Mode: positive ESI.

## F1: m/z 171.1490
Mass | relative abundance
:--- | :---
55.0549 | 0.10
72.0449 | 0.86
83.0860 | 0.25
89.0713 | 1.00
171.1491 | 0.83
C9H19N2O+; most likely C9H18N2O as [M+H]+. No structure assigned. (p = 0.91). Retention 1.3 min.
Fragment ions: 55.0549: C4H7+ | 72.0449: C3H6NO+ (loss of C6H13N) | 83.0860: C6H11+ (loss of C3H8N2O) | 89.0713: C3H9N2O+ (loss of C6H10) | 171.1491: C9H19N2O+ (precursor)
Possible structures for C9H18N2O [M+H]+ (probability): 3-Cyclohexyl-1,1-dimethylurea, CN(C)C(=O)NC1CCCCC1 28% | not listed 72%

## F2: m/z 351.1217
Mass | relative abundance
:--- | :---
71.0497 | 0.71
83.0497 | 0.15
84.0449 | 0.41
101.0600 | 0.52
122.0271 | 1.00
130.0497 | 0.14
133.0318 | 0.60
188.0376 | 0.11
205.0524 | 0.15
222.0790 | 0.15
C13H23N2O7S+; most likely C13H22N2O7S as [M+H]+. No structure assigned. Class: Carboxylic acids and derivatives. (p = 0.95). Retention 1.3 min.
Fragment ions: 71.0497: C4H7O+ | 83.0497: C5H7O+ | 84.0449: C4H6NO+ | 101.0600: C5H9O2+ | 122.0271: C3H8NO2S+ | 130.0497: C5H8NO3+ | 133.0318: C5H9O2S+ | 188.0376: C7H10NO3S+ | 205.0524: C8H13O4S+ | 222.0790: C8H16NO4S+

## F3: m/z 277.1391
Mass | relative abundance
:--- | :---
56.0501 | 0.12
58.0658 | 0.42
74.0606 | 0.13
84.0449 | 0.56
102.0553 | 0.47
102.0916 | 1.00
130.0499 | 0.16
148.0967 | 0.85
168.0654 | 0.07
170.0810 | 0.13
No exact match. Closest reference: gamma-Glutamylleucine, CC(C)CC(NC(=O)CCC(N)C(=O)O)C(=O)O ([M+H]+ 261.1445), shifted by +15.9949 (+O). Likely C11H20N2O6, observed as [M+H]+. The link is tentative. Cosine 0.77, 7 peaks. Retention 1.3 min.
Fragment ions: 56.0501: C3H6N+ | 84.0449: C4H6NO+ | 102.0553: C4H8NO2+ | 102.0916: C5H12NO+ | 130.0499: C5H8NO3+ | 148.0967: C6H14NO3+

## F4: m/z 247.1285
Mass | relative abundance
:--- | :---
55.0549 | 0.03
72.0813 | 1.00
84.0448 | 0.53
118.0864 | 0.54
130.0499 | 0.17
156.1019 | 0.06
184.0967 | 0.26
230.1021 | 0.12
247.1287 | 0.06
Composition C10H19N2O5+; not identified further. (p = 1.00). Retention 1.4 min.
Fragment ions: 72.0813: C4H10N+ | 84.0448: C4H6NO+ | 118.0864: C5H12NO2+ | 130.0499: C5H8NO3+ | 156.1019: C8H14NO2+ (loss of C2H5NO3) | 184.0967: C9H14NO3+ (loss of CH5NO2) | 230.1021: C10H16NO5+ (loss of NH3) | 247.1287: C10H19N2O5+ (precursor)

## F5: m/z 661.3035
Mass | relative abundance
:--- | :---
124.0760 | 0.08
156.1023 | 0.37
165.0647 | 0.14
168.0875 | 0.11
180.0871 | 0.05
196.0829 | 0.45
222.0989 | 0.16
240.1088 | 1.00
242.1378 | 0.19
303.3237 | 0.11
Ion C34H39F2N8O4+; neutral C34H38F2N8O4, RDBE 19; structure open. Retention 1.4 min.
Fragment ions: 156.1023: C8H14NO2+ | 168.0875: C6H10N5O+ | 196.0829: C7H10N5O2+ | 240.1088: C9H14N5O3+

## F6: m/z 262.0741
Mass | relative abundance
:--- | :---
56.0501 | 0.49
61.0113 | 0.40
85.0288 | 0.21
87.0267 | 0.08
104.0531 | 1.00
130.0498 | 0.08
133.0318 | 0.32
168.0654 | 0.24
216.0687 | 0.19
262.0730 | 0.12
Composition C10H16NO5S+; not identified further. Class: Carboxylic acids and derivatives. (p = 0.99). Retention 1.4 min.
Fragment ions: 56.0501: C3H6N+ | 61.0113: C2H5S+ | 85.0288: C4H5O2+ | 87.0267: C4H7S+ | 104.0531: C4H10NS+ | 130.0498: C5H8NO3+ | 133.0318: C5H9O2S+ | 168.0654: C8H10NO3+ (loss of C2H6O2S) | 216.0687: C9H14NO3S+ (loss of CH2O2) | 262.0730: C10H16NO5S+ (precursor)
Possible structures for C10H15NO5S [M+H]+ (probability): CSCCC(NC(=O)C1CCC(=O)O1)C(=O)O (in silico) 5% | CSCCC(NC(=O)C1=COCCO1)C(=O)O 5% | CSCCC(NC(=O)CCC(=O)C=O)C(=O)O (in silico) 4% | not listed 86%

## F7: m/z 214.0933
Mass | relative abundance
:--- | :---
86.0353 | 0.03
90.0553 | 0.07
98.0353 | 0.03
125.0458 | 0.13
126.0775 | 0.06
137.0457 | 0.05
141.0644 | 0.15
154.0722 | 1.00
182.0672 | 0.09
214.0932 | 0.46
C7H12N5O3+; most likely C7H11N5O3 as [M+H]+. No structure assigned. Class: Carboxylic acids and derivatives. (p = 1.00). Retention 1.4 min.
Fragment ions: 90.0553: C3H8NO2+ | 125.0458: C4H5N4O+ (loss of C3H7NO2) | 137.0457: C5H5N4O+ (loss of C2H7NO2) | 154.0722: C5H8N5O+ (loss of C2H4O2) | 182.0672: C6H8N5O2+ (loss of CH4O) | 214.0932: C7H12N5O3+ (precursor)
Possible structures for C7H11N5O3 [M+H]+ (probability): COC(=O)CNc1nc(N)[nH]c(=O)c1N (in silico) 18% | not listed 82%

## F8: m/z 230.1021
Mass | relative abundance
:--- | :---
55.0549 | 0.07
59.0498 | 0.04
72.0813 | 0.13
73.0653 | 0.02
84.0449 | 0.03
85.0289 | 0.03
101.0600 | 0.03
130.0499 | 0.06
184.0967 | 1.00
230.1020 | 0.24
Composition C10H16NO5+; not identified further. Class: Carboxylic acids and derivatives. (p = 1.00). Retention 1.4 min.
Fragment ions: 55.0549: C4H7+ | 72.0813: C4H10N+ | 130.0499: C5H8NO3+ | 184.0967: C9H14NO3+ (loss of CH2O2) | 230.1020: C10H16NO5+ (precursor)

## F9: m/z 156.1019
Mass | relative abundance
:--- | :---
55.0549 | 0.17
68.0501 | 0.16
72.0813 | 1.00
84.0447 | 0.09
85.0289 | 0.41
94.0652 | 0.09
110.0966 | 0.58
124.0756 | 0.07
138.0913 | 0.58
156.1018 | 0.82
Composition C8H14NO2+; not identified further. (p = 0.99). Retention 1.4 min.
Fragment ions: 55.0549: C4H7+ | 68.0501: C4H6N+ (loss of C4H8O2) | 72.0813: C4H10N+ (loss of C4H4O2) | 84.0447: C4H6NO+ (loss of C4H8O) | 85.0289: C4H5O2+ (loss of C4H9N) | 94.0652: C6H8N+ (loss of C2H6O2) | 110.0966: C7H12N+ (loss of CH2O2) | 124.0756: C7H10NO+ (loss of CH4O) | 138.0913: C8H12NO+ (loss of H2O) | 156.1018: C8H14NO2+ (precursor)

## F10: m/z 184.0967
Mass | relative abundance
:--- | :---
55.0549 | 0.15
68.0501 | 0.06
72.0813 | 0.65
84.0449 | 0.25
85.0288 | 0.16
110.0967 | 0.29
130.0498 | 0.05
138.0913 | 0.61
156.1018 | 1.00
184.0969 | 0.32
Composition C9H14NO3+; not identified further. Class: Carboxylic acids and derivatives. May be an in-source fragment. (p = 1.00). Retention 1.4 min.
Fragment ions: 55.0549: C4H7+ | 68.0501: C4H6N+ | 72.0813: C4H10N+ | 84.0449: C4H6NO+ | 85.0288: C4H5O2+ (loss of C5H9NO) | 110.0967: C7H12N+ (loss of C2H2O3) | 130.0498: C5H8NO3+ (loss of C4H6) | 138.0913: C8H12NO+ (loss of CH2O2) | 156.1018: C8H14NO2+ (loss of CO) | 184.0969: C9H14NO3+ (precursor)

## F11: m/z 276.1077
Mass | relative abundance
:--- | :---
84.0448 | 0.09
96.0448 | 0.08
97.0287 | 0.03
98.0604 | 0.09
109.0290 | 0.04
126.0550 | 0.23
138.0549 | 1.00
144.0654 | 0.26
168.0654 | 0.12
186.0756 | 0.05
Composition C11H18NO7+; not identified further. Class: Organooxygen compounds. (p = 1.00). Retention 1.5 min.
Fragment ions: 84.0448: C4H6NO+ | 96.0448: C5H6NO+ | 98.0604: C5H8NO+ | 109.0290: C6H5O2+ | 126.0550: C6H8NO2+ | 138.0549: C7H8NO2+ | 144.0654: C6H10NO3+ | 168.0654: C8H10NO3+ | 186.0756: C8H12NO4+ (loss of C3H6O3)

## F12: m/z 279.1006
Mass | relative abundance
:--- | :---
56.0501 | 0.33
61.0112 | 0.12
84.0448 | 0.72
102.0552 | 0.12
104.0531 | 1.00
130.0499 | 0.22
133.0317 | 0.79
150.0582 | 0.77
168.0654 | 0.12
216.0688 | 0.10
[M+H]+ of gamma-Glutamylmethionine (C10H18N2O5S); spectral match. CSCCC(N=C(O)CCC(N)C(=O)O)C(=O)O Regioisomers cannot be ruled out by MS2. Retention 1.5 min.
Fragment ions: 56.0501: C3H6N+ | 61.0112: C2H5S+ | 84.0448: C4H6NO+ | 102.0552: C4H8NO2+ from *CCC(N)C(=O)O | 104.0531: C4H10NS+ | 130.0499: C5H8NO3+ | 133.0317: C5H9O2S+ from *C(CCSC)C(=O)O | 150.0582: C5H12NO2S+ | 168.0654: C8H10NO3+ | 216.0688: C9H14NO3S+ (loss of CH5NO2)

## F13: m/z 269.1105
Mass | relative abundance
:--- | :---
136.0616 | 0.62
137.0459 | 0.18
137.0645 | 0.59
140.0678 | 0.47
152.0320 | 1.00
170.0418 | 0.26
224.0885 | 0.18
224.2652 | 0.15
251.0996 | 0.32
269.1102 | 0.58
C10H18N2NaO5+; most likely C10H18N2O5 as [M+Na]+. No structure assigned. Class: Carboxylic acids and derivatives. (p = 0.96). Retention 1.5 min.
Fragment ions: 140.0678: C5H11NNaO2+ | 152.0320: C5H7NNaO3+ | 170.0418: C5H9NNaO4+ (loss of C5H9NO) | 251.0996: C10H16N2NaO4+ (loss of H2O) | 269.1102: C10H18N2NaO5+ (precursor)
Possible structures for C10H18N2O5 [M+Na]+ (probability): gamma-glutamylvaline, CC(C)C(NC(=O)CCC(N)C(=O)O)C(=O)O 14% | not listed 86%

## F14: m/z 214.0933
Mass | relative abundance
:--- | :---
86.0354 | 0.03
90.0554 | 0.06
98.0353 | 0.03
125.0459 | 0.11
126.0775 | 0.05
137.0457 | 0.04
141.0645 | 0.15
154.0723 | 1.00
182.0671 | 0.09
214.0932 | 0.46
C7H12N5O3+; most likely C7H11N5O3 as [M+H]+. No structure assigned. (p = 1.00). Retention 1.5 min.
Fragment ions: 90.0554: C3H8NO2+ | 125.0459: C4H5N4O+ (loss of C3H7NO2) | 137.0457: C5H5N4O+ (loss of C2H7NO2) | 154.0723: C5H8N5O+ (loss of C2H4O2) | 182.0671: C6H8N5O2+ (loss of CH4O) | 214.0932: C7H12N5O3+ (precursor)
Possible structures for C7H11N5O3 [M+H]+ (probability): COC(=O)CNc1nc(N)[nH]c(=O)c1N (in silico) 18% | not listed 82%

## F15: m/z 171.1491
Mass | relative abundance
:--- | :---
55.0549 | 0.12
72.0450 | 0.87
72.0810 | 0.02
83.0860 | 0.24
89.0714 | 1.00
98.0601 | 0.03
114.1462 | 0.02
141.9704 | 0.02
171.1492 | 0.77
C9H19N2O+; most likely C9H18N2O as [M+H]+. No structure assigned. (p = 0.90). Retention 1.5 min.
Fragment ions: 55.0549: C4H7+ | 72.0450: C3H6NO+ (loss of C6H13N) | 83.0860: C6H11+ (loss of C3H8N2O) | 89.0714: C3H9N2O+ (loss of C6H10) | 171.1492: C9H19N2O+ (precursor)
Possible structures for C9H18N2O [M+H]+ (probability): 3-Cyclohexyl-1,1-dimethylurea, CN(C)C(=O)NC1CCCCC1 28% | not listed 72%

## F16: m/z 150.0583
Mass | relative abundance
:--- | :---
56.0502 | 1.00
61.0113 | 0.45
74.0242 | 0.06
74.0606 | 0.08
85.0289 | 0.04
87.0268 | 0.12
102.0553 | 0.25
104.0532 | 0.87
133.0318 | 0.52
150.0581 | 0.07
[M+H]+ of Methionine (C5H11NO2S); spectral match. CSCCC(N)C(=O)O Possibly an in-source product of F12. Retention 1.5 min.
Fragment ions: 56.0502: C3H6N+ (loss of C2H6O2S) | 61.0113: C2H5S+ (loss of C3H7NO2) | 74.0242: C2H4NO2+ (loss of C3H8S) | 74.0606: C3H8NO+ (loss of C2H4OS) | 85.0289: C4H5O2+ (loss of CH7NS) | 87.0268: C4H7S+ (loss of CH5NO2) | 102.0553: C4H8NO2+ (loss of CH4S) | 104.0532: C4H10NS+ (loss of CH2O2) | 133.0318: C5H9O2S+ (loss of NH3) | 150.0581: C5H12NO2S+ (precursor)

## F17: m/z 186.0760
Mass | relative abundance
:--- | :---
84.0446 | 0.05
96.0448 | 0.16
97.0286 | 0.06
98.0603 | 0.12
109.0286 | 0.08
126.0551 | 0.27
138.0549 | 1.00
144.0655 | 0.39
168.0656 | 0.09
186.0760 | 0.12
Composition C8H12NO4+; not identified further. Class: Organooxygen compounds. (p = 1.00). Retention 1.5 min.
Fragment ions: 84.0446: C4H6NO+ | 96.0448: C5H6NO+ (loss of C3H6O3) | 97.0286: C5H5O2+ (loss of C3H7NO2) | 98.0603: C5H8NO+ (loss of C3H4O3) | 109.0286: C6H5O2+ (loss of C2H7NO2) | 126.0551: C6H8NO2+ (loss of C2H4O2) | 138.0549: C7H8NO2+ (loss of CH4O2) | 144.0655: C6H10NO3+ (loss of C2H2O) | 168.0656: C8H10NO3+ (loss of H2O) | 186.0760: C8H12NO4+ (precursor)

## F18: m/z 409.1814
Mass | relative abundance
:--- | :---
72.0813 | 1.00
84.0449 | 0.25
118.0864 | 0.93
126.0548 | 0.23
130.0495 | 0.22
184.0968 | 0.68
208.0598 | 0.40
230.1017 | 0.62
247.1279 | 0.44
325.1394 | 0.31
C16H29N2O10+; most likely C16H28N2O10 as [M+H]+. No structure assigned. Class: Carboxylic acids and derivatives. (p = 0.97). Retention 1.6 min.
Fragment ions: 72.0813: C4H10N+ | 84.0449: C4H6NO+ | 118.0864: C5H12NO2+ | 126.0548: C6H8NO2+ | 130.0495: C5H8NO3+ | 184.0968: C9H14NO3+ | 208.0598: C10H10NO4+ | 230.1017: C10H16NO5+ | 325.1394: C15H21N2O6+ (loss of CH8O4)

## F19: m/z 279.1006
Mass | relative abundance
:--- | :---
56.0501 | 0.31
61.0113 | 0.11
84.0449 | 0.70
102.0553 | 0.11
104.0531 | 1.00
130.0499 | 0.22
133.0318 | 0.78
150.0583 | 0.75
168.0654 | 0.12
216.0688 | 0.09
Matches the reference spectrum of gamma-Glutamylmethionine. Formula C10H18N2O5S, ion [M+H]+, structure CSCCC(N=C(O)CCC(N)C(=O)O)C(=O)O. A positional isomer or stereoisomer could give the same spectrum. Retention 1.6 min.
Fragment ions: 56.0501: C3H6N+ | 61.0113: C2H5S+ | 84.0449: C4H6NO+ | 102.0553: C4H8NO2+ from *CCC(N)C(=O)O | 104.0531: C4H10NS+ | 130.0499: C5H8NO3+ | 133.0318: C5H9O2S+ from *C(CCSC)C(=O)O | 150.0583: C5H12NO2S+ | 168.0654: C8H10NO3+ | 216.0688: C9H14NO3S+ (loss of CH5NO2)

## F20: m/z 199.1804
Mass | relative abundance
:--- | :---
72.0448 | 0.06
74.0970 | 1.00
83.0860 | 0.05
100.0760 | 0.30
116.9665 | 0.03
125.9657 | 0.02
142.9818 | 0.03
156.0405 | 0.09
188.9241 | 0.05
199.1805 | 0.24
C11H23N2O+; most likely C11H22N2O as [M+H]+. No structure assigned. (p = 0.94). Retention 1.6 min.
Fragment ions: 72.0448: C3H6NO+ | 74.0970: C4H12N+ | 83.0860: C6H11+ | 100.0760: C5H10NO+ (loss of C6H13N) | 199.1805: C11H23N2O+ (precursor)
Possible structures for C11H22N2O [M+H]+ (probability): 3-cyclohexyl-1,1-diethylurea, CCN(CC)C(=O)NC1CCCCC1 20% | not listed 80%

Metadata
Species: Synechococcus elongatus
Instrument: Q Exactive HF
Preparation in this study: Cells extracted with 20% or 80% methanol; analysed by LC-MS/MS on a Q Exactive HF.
Sample: genotype: cutA knockout; strain: PCC 7942; extract: 20% methanol
Title: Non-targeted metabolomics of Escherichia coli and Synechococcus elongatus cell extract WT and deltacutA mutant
Tags: CutA, PII-like
